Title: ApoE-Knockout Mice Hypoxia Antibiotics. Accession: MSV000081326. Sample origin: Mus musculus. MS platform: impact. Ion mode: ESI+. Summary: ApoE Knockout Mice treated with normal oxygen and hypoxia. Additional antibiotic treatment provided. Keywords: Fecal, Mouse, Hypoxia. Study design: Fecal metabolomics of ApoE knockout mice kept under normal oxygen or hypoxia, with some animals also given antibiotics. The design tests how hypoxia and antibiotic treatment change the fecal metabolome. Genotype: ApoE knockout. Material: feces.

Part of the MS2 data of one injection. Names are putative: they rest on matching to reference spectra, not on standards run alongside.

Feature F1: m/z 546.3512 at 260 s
86.0916 <6>
87.1001 <5>
91.0562 <5>
104.0739 <5>
104.1066 <48> C5H14NO+
105.1088 <6>
146.9816 <40> C2H5NaO4P+
164.9916 <7>
184.0748 <10>
193.1919 <6>
209.1206 <5>
215.1361 <5>
247.2037 <8>
249.0806 <5>
341.3015 <30>
342.3081 <18>
343.3119 <5>
444.2429 <7>
487.2780 <100> C23H45NaO7P+ loss of C3H9N
488.2824 <38>
489.2920 <7>
546.3452 <9>
-> Level 3: C26H54NO7P | [M+Na]+ | LPC 18:0 or isomer. Compound class: lysophosphatidylcholine.

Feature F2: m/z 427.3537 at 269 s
95.0856 <31> C7H11+
107.0854 <57> C8H11+
109.1006 <43> C8H13+
119.0842 <30>
121.1007 <100> C9H13+
133.1008 <94> C10H13+
135.1173 <54> C10H15+
145.1008 <58> C11H13+
147.1161 <53> C11H15+
149.1319 <34> C11H17+
159.1177 <50>
161.1320 <45> C12H17+
173.1325 <43> C13H17+
175.1480 <84> C13H19+
177.1636 <92> C13H21+
187.1465 <43>
189.1638 <77> C14H21+
191.1794 <46> C14H23+
201.1636 <76> C15H21+
203.1786 <46> C15H23+
219.1727 <48> C15H23O+
409.3463 <64> C29H45O+ loss of H2O
-> Composition C29H47O2+; not identified further.

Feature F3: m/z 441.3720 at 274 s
95.0846 <45> C7H11+
107.0850 <55> C8H11+
109.1014 <33> C8H13+
119.0850 <38> C9H11+
121.1005 <63> C9H13+
133.1013 <73> C10H13+
135.1167 <69> C10H15+
147.1166 <48> C11H15+
149.1324 <57> C11H17+
159.1170 <46> C12H15+
161.1320 <62> C12H17+
163.1480 <97> C12H19+
175.1472 <61> C13H19+
177.1636 <51> C13H21+
189.1638 <69> C14H21+
201.1622 <66> C15H21+
203.1789 <100> C15H23+
215.1791 <71> C16H23+
229.1946 <79> C17H25+
247.2058 <32> C17H27O+
269.2256 <32> C20H29+
423.3611 <45> C30H47O+ loss of H2O
-> [M+H]+ of Soyaspongenol C (C30H48O2); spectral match. CC1(C)C=CC2(C)CCC3(C)C(=CCC4C5(C)CCC(O)C(C)(CO)C5CCC43C)C2C1. (Lipids and lipid-like molecules > Prenol lipids)

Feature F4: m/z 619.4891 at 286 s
289.9423 <2>
321.2398 <100> C18H34NaO3+
322.2426 <22>
323.2443 <4>
331.9550 <2>
393.9722 <6>
413.9747 <3>
415.9686 <2>
455.9858 <5>
475.9964 <6>
477.9908 <9>
540.0055 <19>
541.0087 <2>
558.0146 <4>
-> Composition C36H68NaO6+; not identified further.

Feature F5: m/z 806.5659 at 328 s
86.0966 <4> C5H12N+
135.1199 <3>
146.9815 <52>
163.1474 <3>
164.9892 <5>
184.0733 <100> C5H15NO4P+
185.0751 <7>
601.5143 <4> C39H69O4+
602.5261 <3>
603.5357 <5> C39H71O4+
604.5396 <3>
605.5490 <4> C39H73O4+
623.4980 <13>
624.5050 <9>
625.5126 <13>
626.5197 <5>
627.5334 <5> C41H71O4+
747.4940 <10> C43H72O8P+ loss of C3H9N
748.4929 <3>
749.5093 <9> C43H74O8P+ loss of C3H7N
751.5219 <4>
806.5640 <14> precursor
-> C46H81NO8P+; most likely C46H80NO8P as [M+H]+. No structure assigned. Likely class: Glycerophospholipids.

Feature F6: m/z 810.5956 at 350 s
86.0961 <3>
124.9997 <3>
146.9823 <33> C2H5NaO4P+
164.9919 <5> C2H7NaO5P+
184.0731 <100>
185.0751 <6>
603.5314 <4>
604.5385 <3>
605.5510 <5> C39H73O4+
624.5092 <4>
625.5132 <8>
626.5184 <5>
627.5286 <9>
628.5322 <3>
748.4948 <2>
749.5097 <7>
750.5171 <3>
751.5258 <8> C41H77NaO8P+ loss of C3H9N
752.5269 <4>
807.5623 <3>
808.5807 <8>
810.5931 <13> precursor
-> Composition C44H86NNaO8P+; not identified further.

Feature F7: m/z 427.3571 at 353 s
107.0854 <32> C8H11+
109.1012 <30> C8H13+
119.0860 <58> C9H11+
121.1005 <26> C9H13+
131.0851 <26> C10H11+
133.1013 <73> C10H13+
135.1168 <31> C10H15+
147.1166 <57> C11H15+
149.1328 <28> C11H17+
159.1165 <42> C12H15+
161.1328 <53> C12H17+
163.1484 <37> C12H19+
173.1324 <38> C13H17+
175.1483 <62> C13H19+
177.1635 <48> C13H21+
187.1488 <42> C14H19+
189.1637 <70> C14H21+
201.1640 <100> C15H21+
203.1790 <36> C15H23+
215.1799 <69> C16H23+
229.1952 <26> C17H25+
409.3448 <34> C29H45O+ loss of H2O
-> Composition C29H47O2+; not identified further.

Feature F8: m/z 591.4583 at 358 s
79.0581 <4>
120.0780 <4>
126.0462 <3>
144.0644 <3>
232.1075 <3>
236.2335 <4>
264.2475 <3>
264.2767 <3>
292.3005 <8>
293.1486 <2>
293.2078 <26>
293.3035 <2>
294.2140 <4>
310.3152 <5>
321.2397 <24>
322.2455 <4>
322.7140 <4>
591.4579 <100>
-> No confident match or formula.

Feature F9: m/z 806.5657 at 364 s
86.0975 <2>
109.1019 <3>
124.9990 <4> C2H6O4P+
146.9824 <46>
164.9922 <8>
184.0730 <100> C5H15NO4P+
185.0750 <9>
601.5174 <6> C39H69O4+
602.5182 <2>
603.5322 <7> C39H71O4+
605.5473 <3>
623.4994 <18>
624.5071 <9>
625.5161 <9>
626.5242 <5> C37H73NO4P+
627.5291 <5>
747.4901 <9> C43H72O8P+ loss of C3H9N
748.4922 <4>
749.5118 <13> C43H74O8P+ loss of C3H7N
750.5087 <5> C42H73NO8P+ loss of C4H8
751.5253 <6> C43H76O8P+ loss of C3H5N
806.5613 <12> precursor
-> C46H81NO8P+; most likely C46H80NO8P as [M+H]+. No structure assigned. Likely class: Glycerophospholipids.

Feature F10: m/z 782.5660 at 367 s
86.0966 <2>
146.9821 <28> C2H5NaO4P+
164.9925 <3>
184.0738 <100>
185.0762 <4>
524.5052 <3>
575.5026 <2>
577.5187 <6>
578.5218 <3>
597.4833 <4>
599.4995 <13>
600.5035 <5>
721.4771 <4>
723.4933 <11> C39H73NaO8P+ loss of C3H9N
724.4982 <5>
780.5514 <5>
782.5652 <14> precursor
-> Composition C42H82NNaO8P+; not identified further. Likely class: Glycerophospholipids.

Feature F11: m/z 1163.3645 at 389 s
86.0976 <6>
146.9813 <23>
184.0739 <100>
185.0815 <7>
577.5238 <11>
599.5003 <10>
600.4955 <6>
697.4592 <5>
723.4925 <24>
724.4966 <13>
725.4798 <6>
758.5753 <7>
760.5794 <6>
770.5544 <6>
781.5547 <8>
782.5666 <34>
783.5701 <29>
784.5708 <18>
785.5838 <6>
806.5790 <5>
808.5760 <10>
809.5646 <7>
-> Unknown.

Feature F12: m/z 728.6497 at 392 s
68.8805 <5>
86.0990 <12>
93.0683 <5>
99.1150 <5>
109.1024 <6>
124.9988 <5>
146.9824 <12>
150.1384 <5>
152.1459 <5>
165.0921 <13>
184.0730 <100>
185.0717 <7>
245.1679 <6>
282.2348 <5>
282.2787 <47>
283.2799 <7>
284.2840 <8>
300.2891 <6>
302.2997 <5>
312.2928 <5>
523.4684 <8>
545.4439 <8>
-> Not annotated.

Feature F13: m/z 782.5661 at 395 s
125.0002 <2>
146.9818 <20> C2H5NaO4P+
184.0738 <100>
185.0768 <3>
577.5196 <5> C37H69O4+
599.4999 <9>
600.5018 <3>
723.4946 <7> C39H73NaO8P+ loss of C3H9N
724.4966 <3>
782.5648 <10> precursor
-> Composition C42H82NNaO8P+; not identified further. Likely class: Glycerophospholipids.
